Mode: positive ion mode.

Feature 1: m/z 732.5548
strong (>30%): 591.5356 [C38H71O4+]
medium (5-30%): 184.0743 [C5H15NO4P+] 601.5179 [C39H69O4+]
weak (<5%): 435.3135 450.3294 452.3375 599.5016 714.5720
Interpretation: Composition C40H79NO8P+; not identified further. Confidence 0.99. tR 426 s.

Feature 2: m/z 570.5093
strong (>30%): 535.4728 [C34H63O4+]
medium (5-30%): 271.2293 [C19H29N+•] 285.2417 [C17H33O3+] 297.2432 [C18H33O3+] 299.2596 [C18H35O3+] 311.2593 [C19H35O3+] 313.2743 [C19H37O3+] 325.2761 [C20H37O3+] 339.2899 [C21H39O3+] 553.4831 [C34H65O5+] 570.5097 [C34H68NO5+ (precursor)]
Interpretation: DG 31:1, C34H64O5, [M+NH4]+; diacylglycerol by its class-specific fragments. Only the total of carbons and double bonds is known. tR 429 s.

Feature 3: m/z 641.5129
strong (>30%): 337.2747 [C21H37O3+] 641.5125 [C41H69O5+ (precursor)]
medium (5-30%): 599.5025 [C39H67O4+] 623.4982
weak (<5%): 119.0876 121.1034 123.1173 [C9H15+] 133.1020 [C10H13+] 135.1180 [C10H15+] 137.1328 [C10H17+] 145.1021 147.1180 [C11H15+] 149.1332 [C11H17+] 161.1346 163.1484 [C12H19+] 175.1511 187.1478 189.1625 243.2083 245.2278 [C18H29+] 261.2176 263.2361 269.2270 [C20H29+] 285.2215 [C20H29O+] 287.2381 [C20H31O+] 339.2905 [C21H39O3+] 361.2733 [C23H37O3+] 549.4614
Interpretation: C41H69O5+; most likely C41H68O5 as [M+H]+. No structure assigned. Confidence 0.94. tR 434 s.

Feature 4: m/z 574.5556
strong (>30%): 262.2533 [C18H32N+] 574.5555 [C38H72NO2+ (precursor)]
medium (5-30%): 250.2527 [C17H32N+] 280.2646 [C18H34NO+] 556.5436 [C38H70NO+]
weak (<5%): 264.2685 [C18H34N+] 312.3290 544.5475 [C37H70NO+]
Interpretation: Composition C38H72NO2+; not identified further. Confidence 1.00. tR 451 s.

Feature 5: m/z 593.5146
strong (>30%): 313.2752 [C19H37O3+] 337.2752 [C21H37O3+] 575.5043 [C37H67O4+] 593.5150 [C37H69O5+ (precursor)]
medium (5-30%): 262.2536 263.2372 [C18H31O+] 263.2556 311.2591 [C19H35O3+] 339.2903 [C21H39O3+] 575.5554
weak (<5%): 239.2380 245.2275 501.4691 557.5497
Interpretation: Composition C37H69O5+; not identified further. Confidence 1.00. tR 452 s.

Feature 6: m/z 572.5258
strong (>30%): 537.4888 [C34H65O4+]
medium (5-30%): 299.2586 [C18H35O3+] 313.2784 [C22H35N+•] 572.5330 [C34H70NO5+ (precursor)]
weak (<5%): 239.2414 535.7807 555.5007 [C34H67O5+]
Interpretation: Tentative composition C34H70NO5+. tR 459 s.

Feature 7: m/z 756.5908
strong (>30%): 756.5958 [C43H83NO7P+ (precursor)]
medium (5-30%): 339.2914 [C21H39O3+] 365.3064 [C23H41O3+] 367.3222 [C23H43O3+] 390.2771 [C20H41NO4P+] 392.2946 418.3084 [C22H45NO4P+] 615.5729 [C41H75O3+]
weak (<5%): 294.3197 313.2745 [C19H37O3+] 364.2631 379.2836 [C23H39O4+] 393.3347 437.3350 455.3410 462.3015 [C23H45NO6P+] 473.3638 483.3713 490.3281 [C25H49NO6P+] 551.4946 551.5156 573.4893 [C37H65O4+] 577.5173 579.5334 [C37H71O4+] 632.4883 721.5912 738.5791 [C43H81NO6P+] 754.2125
Interpretation: C43H83NO7P+; most likely C43H82NO7P as [M+H]+. No structure assigned. Class: Glycerophospholipids. Confidence 0.95. tR 465 s.

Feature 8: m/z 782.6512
strong (>30%): 782.6418
medium (5-30%): 264.2694 [C18H34N+] 602.5876 [C40H76NO2+] 620.5983 [C40H78NO3+] 641.5873 [C43H77O3+]
weak (<5%): 184.0744 252.2704 [C17H34N+] 339.2916 [C21H39O3+] 356.3541 361.2761 [C23H37O3+] 362.2780 363.2827 390.3098 420.3253 421.3282 422.3296 [C25H44NO4+] 453.3973 [C28H53O4+] 483.3677 [C28H51O6+] 491.3787 505.3894 509.3832 [C30H53O6+] 575.4813 577.5187 [C37H69O4+] 590.5864 [C39H76NO2+] 603.5338 [C39H71O4+] 604.6058 [C40H78NO2+] 747.6155 [C46H83O7+] 764.5862
Interpretation: HexCer 18:1;O2/22:1, C46H87NO8, [M+H]+; hexosylceramide by its class-specific fragments. Double-bond positions are not determined. tR 465 s.

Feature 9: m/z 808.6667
strong (>30%): 808.6641 [C48H90NO8+ (precursor)]
medium (5-30%): 264.2693 [C18H34N+] 507.3701 [C30H51O6+] 509.3844 [C30H53O6+] 511.3999 [C30H55O6+] 535.3998 [C32H55O6+] 603.5346 [C39H71O4+] 628.6046 [C42H78NO2+] 646.6119 [C42H80NO3+] 773.6299 [C48H85O7+]
weak (<5%): 184.0746 227.1284 [C12H19O4+] 252.2699 [C17H34N+] 416.3294 417.3294 489.3595 491.3757 [C30H51O5+] 517.3886 528.3766 551.5018 575.5072 [C37H67O4+] 577.5172 616.6072 [C41H78NO2+] 630.6211 [C42H80NO2+] 667.6008 [C45H79O3+] 755.6141 790.6510 791.6467
Interpretation: HexCer 18:1;O2/24:2, C48H89NO8, [M+H]+; hexosylceramide by its class-specific fragments. Double-bond positions are not determined. tR 465 s.

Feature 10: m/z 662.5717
strong (>30%): 337.2750 [C21H37O3+] 339.2907 [C21H39O3+] 365.3071 [C23H41O3+] 627.5356 [C41H71O4+] 645.5471 [C41H73O5+] 662.5725 [C41H76NO5+ (precursor)]
medium (5-30%): 289.2531 [C20H33O+] 314.2780 363.2901 [C23H39O3+]
weak (<5%): 121.1022 263.2396 271.2409 291.2725 313.2738 315.2804 367.3217 [C23H43O3+] 553.5040
Interpretation: [M+NH4]+ of DG 38:4, C41H72O5 (rule-based lipid annotation). tR 467 s.

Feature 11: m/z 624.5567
strong (>30%): 327.2916 [C20H39O3+] 337.2758 [C21H37O3+] 589.5215 [C38H69O4+] 624.5584 [C38H74NO5+ (precursor)]
medium (5-30%): 325.2751 [C20H37O3+] 339.2917 [C21H39O3+] 607.5309 [C38H71O5+]
weak (<5%): 263.2376 [C18H31O+]
Interpretation: DG 17:0_18:2, C38H70O5, [M+NH4]+; diacylglycerol by its class-specific fragments. tR 470 s.

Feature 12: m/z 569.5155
strong (>30%): 313.2740 [C19H37O3+] 551.5032 [C35H67O4+]
weak (<5%): 239.2373 [C16H31O+]
Interpretation: Level 3: C35H68O5 | [M+H]+ | DG 16:0_16:0 or isomer. tR 472 s.

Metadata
Source given for the study: Homo sapiens/Rattus norvegicus
Study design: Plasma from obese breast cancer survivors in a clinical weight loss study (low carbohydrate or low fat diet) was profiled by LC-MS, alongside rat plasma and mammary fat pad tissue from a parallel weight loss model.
Run details: method: QTOF positive mode
Project: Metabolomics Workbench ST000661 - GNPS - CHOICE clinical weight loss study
